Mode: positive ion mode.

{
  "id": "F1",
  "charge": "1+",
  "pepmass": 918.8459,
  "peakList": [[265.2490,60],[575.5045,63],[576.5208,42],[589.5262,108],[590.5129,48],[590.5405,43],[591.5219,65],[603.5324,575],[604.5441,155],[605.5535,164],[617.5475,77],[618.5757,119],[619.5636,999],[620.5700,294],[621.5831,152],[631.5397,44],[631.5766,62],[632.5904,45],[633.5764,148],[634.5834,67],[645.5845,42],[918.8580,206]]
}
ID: [M+NH4]+ of TG 55:2, C58H108O6 (rule-based lipid annotation). RT = 598 s Collision energy 20.
Assigned peaks: 575.5045 C37H67O4+; 576.5208 C33H70NO6+; 590.5129 C37H68NO4+; 603.5324 C39H71O4+; 604.5441 C39H72O4+•; 605.5535 C39H73O4+; 617.5475 C40H73O4+; 619.5636 C40H75O4+; 621.5831 C40H77O4+; 645.5845 C42H77O4+; 918.8580 C58H112NO6+ precursor

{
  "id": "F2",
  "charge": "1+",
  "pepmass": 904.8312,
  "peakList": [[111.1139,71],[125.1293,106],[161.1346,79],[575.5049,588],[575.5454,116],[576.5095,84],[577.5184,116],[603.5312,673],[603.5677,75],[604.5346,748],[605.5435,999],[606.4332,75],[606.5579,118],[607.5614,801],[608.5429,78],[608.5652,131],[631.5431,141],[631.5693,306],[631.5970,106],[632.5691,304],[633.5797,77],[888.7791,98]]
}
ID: [M+NH4]+ of TG 54:2, C57H106O6 (rule-based lipid annotation). RT = 594 s Collision energy 20.
Assigned peaks: 575.5049 C37H67O4+; 577.5184 C37H69O4+; 603.5312 C39H71O4+; 603.5677 C40H75O3+; 631.5693 C41H75O4+; 633.5797 C41H77O4+

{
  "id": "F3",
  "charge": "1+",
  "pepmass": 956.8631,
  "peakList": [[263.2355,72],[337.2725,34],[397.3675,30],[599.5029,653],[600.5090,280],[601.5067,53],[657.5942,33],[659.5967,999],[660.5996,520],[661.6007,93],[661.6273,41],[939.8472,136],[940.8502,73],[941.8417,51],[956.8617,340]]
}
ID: Lipid: TG 58:4 (C61H110O6, [M+NH4]+). RT = 595 s Collision energy 20.
Assigned peaks: 263.2355 C18H31O+; 599.5029 C39H67O4+; 659.5967 C43H79O4+; 956.8617 C61H114NO6+ precursor

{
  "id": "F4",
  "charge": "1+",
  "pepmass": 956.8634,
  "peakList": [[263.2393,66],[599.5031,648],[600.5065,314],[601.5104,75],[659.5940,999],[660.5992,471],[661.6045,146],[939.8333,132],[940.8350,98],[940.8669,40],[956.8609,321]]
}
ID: Level 3: TG 58:4 | C61H110O6 | [M+NH4]+. RT = 596 s Collision energy 20.
Assigned peaks: 599.5031 C39H67O4+; 659.5940 C43H79O4+; 939.8333 C61H111O6+ loss of NH3; 940.8350 C60H110NO6+ loss of CH4; 956.8609 C61H114NO6+ precursor

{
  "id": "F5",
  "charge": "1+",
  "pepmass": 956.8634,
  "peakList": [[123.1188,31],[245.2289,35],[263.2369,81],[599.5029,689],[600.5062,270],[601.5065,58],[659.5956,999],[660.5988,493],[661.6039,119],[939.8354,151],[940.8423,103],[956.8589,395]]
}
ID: [M+NH4]+ of TG 58:4, C61H110O6 (rule-based lipid annotation). RT = 597 s Collision energy 20.
Assigned peaks: 263.2369 C18H31O+; 599.5029 C39H67O4+; 659.5956 C43H79O4+; 939.8354 C61H111O6+ loss of NH3; 940.8423 C61H112O6+•; 956.8589 C61H114NO6+ precursor

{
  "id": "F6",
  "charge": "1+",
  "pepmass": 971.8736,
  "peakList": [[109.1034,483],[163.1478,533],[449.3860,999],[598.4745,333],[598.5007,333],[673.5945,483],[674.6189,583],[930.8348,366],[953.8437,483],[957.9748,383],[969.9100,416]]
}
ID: Ion formula C61H115N2O6+; adduct and structure open. This ion alone may not settle the call. RT = 594 s Collision energy 20.
Assigned peaks: 163.1478 C12H19+; 598.5007 C35H68NO6+; 930.8348 C58H110N2O6+•; 953.8437 C61H111NO6+•

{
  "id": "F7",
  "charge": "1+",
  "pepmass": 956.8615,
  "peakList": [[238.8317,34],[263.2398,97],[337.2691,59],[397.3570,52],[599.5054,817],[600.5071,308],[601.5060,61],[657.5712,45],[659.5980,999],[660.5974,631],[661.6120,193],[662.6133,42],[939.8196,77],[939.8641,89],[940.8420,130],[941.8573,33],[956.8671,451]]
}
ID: Level 3: TG 58:4 | C61H110O6 | [M+NH4]+. Only the total of carbons and double bonds is known. RT = 602 s Collision energy 20.
Assigned peaks: 599.5054 C39H67O4+; 659.5980 C43H79O4+; 661.6120 C43H81O4+; 940.8420 C61H112O6+•; 956.8671 C61H114NO6+ precursor

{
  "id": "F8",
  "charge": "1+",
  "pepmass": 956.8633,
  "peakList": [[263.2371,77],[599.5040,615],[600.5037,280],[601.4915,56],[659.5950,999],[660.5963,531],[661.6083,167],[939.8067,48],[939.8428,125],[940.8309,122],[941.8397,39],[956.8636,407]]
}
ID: Ion formula C61H114NO6+; adduct and structure open. RT = 600 s Collision energy 20.
Assigned peaks: 263.2371 C18H31O+; 599.5040 C39H67O4+; 659.5950 C43H79O4+; 660.5963 C42H78NO4+; 939.8428 C61H111O6+ loss of NH3; 940.8309 C60H110NO6+ loss of CH4; 956.8636 C61H114NO6+ precursor

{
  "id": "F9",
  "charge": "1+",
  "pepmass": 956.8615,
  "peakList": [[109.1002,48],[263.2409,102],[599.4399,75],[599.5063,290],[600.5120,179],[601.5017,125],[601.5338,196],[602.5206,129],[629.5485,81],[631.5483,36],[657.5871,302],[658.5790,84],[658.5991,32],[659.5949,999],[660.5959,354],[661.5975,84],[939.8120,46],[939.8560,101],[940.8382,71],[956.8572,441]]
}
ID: Ion formula C61H114NO6+; adduct and structure open. Likely class: Glycerolipids. RT = 593 s Collision energy 20.
Assigned peaks: 109.1002 C8H13+; 599.5063 C39H67O4+; 600.5120 C39H68O4+•; 629.5485 C41H73O4+; 658.5790 C42H76NO4+; 659.5949 C43H79O4+; 939.8560 C61H113NO5+•; 940.8382 C60H110NO6+ loss of CH4; 956.8572 C61H114NO6+ precursor

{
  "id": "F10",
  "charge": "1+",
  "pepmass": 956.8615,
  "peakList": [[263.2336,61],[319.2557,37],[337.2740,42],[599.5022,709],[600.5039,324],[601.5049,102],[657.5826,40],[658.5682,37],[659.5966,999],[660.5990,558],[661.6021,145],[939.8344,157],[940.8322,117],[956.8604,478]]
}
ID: Level 3: TG 58:4 | C61H110O6 | [M+NH4]+. RT = 601 s Collision energy 20.
Assigned peaks: 337.2740 C21H37O3+; 599.5022 C39H67O4+; 659.5966 C43H79O4+; 939.8344 C61H111O6+ loss of NH3; 940.8322 C60H110NO6+ loss of CH4; 956.8604 C61H114NO6+ precursor

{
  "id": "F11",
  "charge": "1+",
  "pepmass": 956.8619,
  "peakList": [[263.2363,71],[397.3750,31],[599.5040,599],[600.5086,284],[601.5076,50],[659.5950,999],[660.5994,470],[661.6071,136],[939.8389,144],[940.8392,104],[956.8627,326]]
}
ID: [M+NH4]+ of TG 58:4, C61H110O6 (rule-based lipid annotation). Sum composition; the individual chains are not resolved. RT = 598 s Collision energy 20.
Assigned peaks: 263.2363 C18H31O+; 599.5040 C39H67O4+; 659.5950 C43H79O4+; 939.8389 C61H111O6+ loss of NH3; 940.8392 C60H110NO6+ loss of CH4; 956.8627 C61H114NO6+ precursor

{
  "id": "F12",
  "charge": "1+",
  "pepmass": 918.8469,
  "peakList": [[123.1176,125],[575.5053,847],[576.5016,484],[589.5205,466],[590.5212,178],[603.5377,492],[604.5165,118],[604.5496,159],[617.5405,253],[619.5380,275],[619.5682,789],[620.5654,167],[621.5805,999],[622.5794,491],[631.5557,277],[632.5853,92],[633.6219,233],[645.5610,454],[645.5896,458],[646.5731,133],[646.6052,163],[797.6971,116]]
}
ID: Ion formula C58H112NO6+; adduct and structure open. RT = 600 s Collision energy 20.
Assigned peaks: 123.1176 C9H15+; 575.5053 C37H67O4+; 576.5016 C36H66NO4+; 589.5205 C38H69O4+; 603.5377 C39H71O4+; 604.5496 C35H74NO6+; 617.5405 C39H71NO4+•; 619.5682 C40H75O4+; 620.5654 C39H74NO4+; 621.5805 C40H77O4+; 622.5794 C39H76NO4+; 631.5557 C40H73NO4+•; 632.5853 C37H78NO6+; 633.6219 C42H81O3+; 646.5731 C41H76NO4+

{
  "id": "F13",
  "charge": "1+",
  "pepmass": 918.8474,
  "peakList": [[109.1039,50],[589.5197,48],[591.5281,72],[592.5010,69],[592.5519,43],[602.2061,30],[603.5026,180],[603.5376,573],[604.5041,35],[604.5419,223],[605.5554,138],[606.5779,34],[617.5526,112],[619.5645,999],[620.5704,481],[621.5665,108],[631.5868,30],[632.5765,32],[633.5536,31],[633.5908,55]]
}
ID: Level 3: TG 55:2 | C58H108O6 | [M+NH4]+. RT = 596 s Collision energy 20.
Assigned peaks: 589.5197 C38H69O4+; 603.5376 C39H71O4+; 617.5526 C40H73O4+; 619.5645 C40H75O4+

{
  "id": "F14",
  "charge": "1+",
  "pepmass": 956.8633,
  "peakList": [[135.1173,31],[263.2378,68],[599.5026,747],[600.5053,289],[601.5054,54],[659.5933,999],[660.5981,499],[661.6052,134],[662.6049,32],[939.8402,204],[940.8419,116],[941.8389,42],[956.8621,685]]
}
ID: triacylglycerol; TG 58:4; C61H110O6; [M+NH4]+. Only the total of carbons and double bonds is known. RT = 600 s Collision energy 20.
Assigned peaks: 263.2378 C18H31O+; 599.5026 C39H67O4+; 659.5933 C43H79O4+; 939.8402 C61H111O6+ loss of NH3; 940.8419 C61H112O6+•; 956.8621 C61H114NO6+ precursor

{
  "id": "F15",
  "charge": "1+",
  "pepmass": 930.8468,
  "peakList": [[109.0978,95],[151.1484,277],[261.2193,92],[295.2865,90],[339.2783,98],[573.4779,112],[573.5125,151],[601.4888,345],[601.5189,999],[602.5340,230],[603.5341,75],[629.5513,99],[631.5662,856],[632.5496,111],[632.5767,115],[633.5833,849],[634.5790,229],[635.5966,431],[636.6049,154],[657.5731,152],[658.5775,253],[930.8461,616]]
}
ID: Ion formula C59H112NO6+; adduct and structure open. RT = 597 s Collision energy 20.
Assigned peaks: 151.1484 C11H19+; 573.4779 C36H63NO4+•; 601.5189 C39H69O4+; 602.5340 C35H72NO6+; 603.5341 C39H71O4+; 629.5513 C41H73O4+; 631.5662 C41H75O4+; 632.5767 C41H76O4+•; 633.5833 C41H77O4+; 634.5790 C40H76NO4+; 635.5966 C41H79O4+; 657.5731 C42H75NO4+•; 658.5775 C42H76NO4+; 930.8461 C59H112NO6+ precursor

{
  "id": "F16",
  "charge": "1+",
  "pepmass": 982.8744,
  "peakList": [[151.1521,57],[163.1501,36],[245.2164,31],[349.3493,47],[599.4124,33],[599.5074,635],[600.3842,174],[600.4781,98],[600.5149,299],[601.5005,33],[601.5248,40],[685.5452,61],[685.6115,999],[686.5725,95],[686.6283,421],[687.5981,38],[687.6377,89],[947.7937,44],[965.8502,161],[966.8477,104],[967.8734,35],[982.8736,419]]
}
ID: Ion formula C63H116NO6+; adduct and structure open. RT = 598 s Collision energy 20.
Assigned peaks: 599.5074 C39H67O4+; 600.5149 C39H68O4+•; 685.6115 C45H81O4+; 686.5725 C43H76NO5+; 686.6283 C41H84NO6+; 965.8502 C63H113O6+ loss of NH3; 966.8477 C62H112NO6+ loss of CH4; 982.8736 C63H116NO6+ precursor

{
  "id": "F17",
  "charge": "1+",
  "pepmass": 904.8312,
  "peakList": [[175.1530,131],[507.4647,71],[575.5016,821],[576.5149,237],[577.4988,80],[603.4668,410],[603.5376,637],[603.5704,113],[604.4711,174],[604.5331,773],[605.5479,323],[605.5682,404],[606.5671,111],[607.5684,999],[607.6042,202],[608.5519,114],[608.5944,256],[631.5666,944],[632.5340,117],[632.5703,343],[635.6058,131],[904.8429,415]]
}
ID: Ion formula C57H110NO6+; adduct and structure open. RT = 593 s Collision energy 20.
Assigned peaks: 575.5016 C37H67O4+; 576.5149 C37H68O4+•; 603.5376 C39H71O4+; 603.5704 C40H75O3+; 604.5331 C38H70NO4+; 605.5479 C39H73O4+; 607.5684 C39H75O4+; 607.6042 C40H79O3+; 608.5944 C39H78NO3+; 631.5666 C41H75O4+; 632.5340 C40H72O5+•; 904.8429 C57H110NO6+ precursor

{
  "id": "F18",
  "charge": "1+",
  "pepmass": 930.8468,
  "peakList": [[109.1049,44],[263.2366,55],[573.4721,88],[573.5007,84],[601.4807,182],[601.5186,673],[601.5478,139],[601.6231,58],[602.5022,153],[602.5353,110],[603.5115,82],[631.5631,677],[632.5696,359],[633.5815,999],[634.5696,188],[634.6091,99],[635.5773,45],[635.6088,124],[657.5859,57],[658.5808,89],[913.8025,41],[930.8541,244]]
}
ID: triacylglycerol; TG 56:3; C59H108O6; [M+NH4]+. RT = 596 s Collision energy 20.
Assigned peaks: 263.2366 C18H31O+; 601.5186 C39H69O4+; 602.5353 C35H72NO6+; 631.5631 C41H75O4+; 633.5815 C41H77O4+; 634.6091 C41H80NO3+; 657.5859 C43H77O4+; 658.5808 C42H76NO4+; 930.8541 C59H112NO6+ precursor

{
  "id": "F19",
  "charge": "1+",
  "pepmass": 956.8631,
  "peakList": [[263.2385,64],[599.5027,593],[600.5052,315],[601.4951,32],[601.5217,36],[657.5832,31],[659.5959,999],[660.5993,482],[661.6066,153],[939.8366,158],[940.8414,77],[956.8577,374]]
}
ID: [M+NH4]+ of TG 58:4, C61H110O6 (rule-based lipid annotation). RT = 595 s Collision energy 20.
Assigned peaks: 263.2385 C18H31O+; 599.5027 C39H67O4+; 659.5959 C43H79O4+; 939.8366 C61H111O6+ loss of NH3; 956.8577 C61H114NO6+ precursor

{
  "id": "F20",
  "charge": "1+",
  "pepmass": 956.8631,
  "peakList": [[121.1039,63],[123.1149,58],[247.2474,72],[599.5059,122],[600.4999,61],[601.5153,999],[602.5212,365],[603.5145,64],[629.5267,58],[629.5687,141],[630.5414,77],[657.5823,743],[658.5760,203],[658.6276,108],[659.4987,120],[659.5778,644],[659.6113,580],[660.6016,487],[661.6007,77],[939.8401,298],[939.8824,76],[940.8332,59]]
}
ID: Ion formula C61H114NO6+; adduct and structure open. RT = 592 s Collision energy 20.
Assigned peaks: 599.5059 C39H67O4+; 600.4999 C38H66NO4+; 601.5153 C39H69O4+; 629.5687 C38H77O6+; 630.5414 C40H72NO4+; 657.5823 C43H77O4+; 658.5760 C42H76NO4+; 658.6276 C44H82O3+•; 660.6016 C43H80O4+•; 939.8401 C61H111O6+ loss of NH3; 940.8332 C60H110NO6+ loss of CH4

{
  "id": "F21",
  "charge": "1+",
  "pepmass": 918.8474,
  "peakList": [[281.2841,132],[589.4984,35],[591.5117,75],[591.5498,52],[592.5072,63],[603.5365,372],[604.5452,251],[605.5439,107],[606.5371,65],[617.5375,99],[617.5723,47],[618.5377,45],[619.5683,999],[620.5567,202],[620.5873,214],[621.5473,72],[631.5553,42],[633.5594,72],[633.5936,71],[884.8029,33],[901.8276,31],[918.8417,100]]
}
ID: Level 3: TG 55:2 | C58H108O6 | [M+NH4]+. RT = 595 s Collision energy 20.
Assigned peaks: 281.2841 C19H37O+; 603.5365 C39H71O4+; 604.5452 C39H72O4+•; 617.5723 C37H77O6+; 619.5683 C40H75O4+; 621.5473 C39H73O5+; 918.8417 C58H112NO6+ precursor

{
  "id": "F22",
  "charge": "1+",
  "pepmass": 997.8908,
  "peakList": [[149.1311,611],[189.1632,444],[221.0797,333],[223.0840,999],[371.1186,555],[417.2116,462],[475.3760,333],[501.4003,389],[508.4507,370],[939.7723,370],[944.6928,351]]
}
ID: Ion formula C63H117N2O6+; adduct and structure open. This ion alone may not settle the call. RT = 599 s Collision energy 20.
Assigned peaks: 189.1632 C14H21+; 221.0797 C12H13O4+; 223.0840 C11H13NO4+•; 508.4507 C35H58NO+

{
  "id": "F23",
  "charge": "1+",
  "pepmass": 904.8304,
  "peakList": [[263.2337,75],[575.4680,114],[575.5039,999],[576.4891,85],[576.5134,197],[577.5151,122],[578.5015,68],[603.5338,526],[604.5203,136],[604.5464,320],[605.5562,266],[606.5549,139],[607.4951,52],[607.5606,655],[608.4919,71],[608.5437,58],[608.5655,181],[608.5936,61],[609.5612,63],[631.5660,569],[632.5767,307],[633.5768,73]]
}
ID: Lipid: TG 54:2 (C57H106O6, [M+NH4]+). RT = 592 s Collision energy 20.
Assigned peaks: 575.5039 C37H67O4+; 576.5134 C37H68O4+•; 603.5338 C39H71O4+; 604.5464 C39H72O4+•; 607.4951 C37H67O6+; 608.4919 C36H66NO6+; 631.5660 C41H75O4+; 632.5767 C41H76O4+•

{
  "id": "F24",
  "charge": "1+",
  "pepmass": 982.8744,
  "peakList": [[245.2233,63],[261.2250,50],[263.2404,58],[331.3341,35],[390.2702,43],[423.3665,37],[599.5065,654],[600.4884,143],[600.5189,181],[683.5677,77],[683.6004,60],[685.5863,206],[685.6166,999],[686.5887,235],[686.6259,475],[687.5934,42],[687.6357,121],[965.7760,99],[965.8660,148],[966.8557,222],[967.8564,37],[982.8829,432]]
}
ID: Ion formula C63H116NO6+; adduct and structure open. RT = 599 s Collision energy 20.
Assigned peaks: 599.5065 C39H67O4+; 600.5189 C35H70NO6+; 683.6004 C45H79O4+; 685.6166 C45H81O4+; 686.5887 C44H78O5+•; 686.6259 C41H84NO6+; 966.8557 C63H114O6+•; 982.8829 C63H116NO6+ precursor

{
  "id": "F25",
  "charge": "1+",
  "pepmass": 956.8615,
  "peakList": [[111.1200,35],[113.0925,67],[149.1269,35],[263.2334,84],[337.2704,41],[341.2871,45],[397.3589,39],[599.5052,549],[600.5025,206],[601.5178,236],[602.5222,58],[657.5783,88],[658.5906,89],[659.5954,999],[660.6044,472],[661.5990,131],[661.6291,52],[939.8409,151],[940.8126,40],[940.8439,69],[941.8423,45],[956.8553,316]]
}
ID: Ion formula C61H114NO6+; adduct and structure open. Likely class: Glycerolipids. RT = 594 s Collision energy 20.
Assigned peaks: 599.5052 C39H67O4+; 600.5025 C38H66NO4+; 601.5178 C39H69O4+; 657.5783 C43H77O4+; 659.5954 C43H79O4+; 660.6044 C43H80O4+•; 939.8409 C61H111O6+ loss of NH3; 956.8553 C61H114NO6+ precursor

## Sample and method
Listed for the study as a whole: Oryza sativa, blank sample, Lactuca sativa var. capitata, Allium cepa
Acquired on: Waters Xevo G2 Q-Tof
Sample metadata: tissue: seed; organism: Zea mays subsp. Mays
Title: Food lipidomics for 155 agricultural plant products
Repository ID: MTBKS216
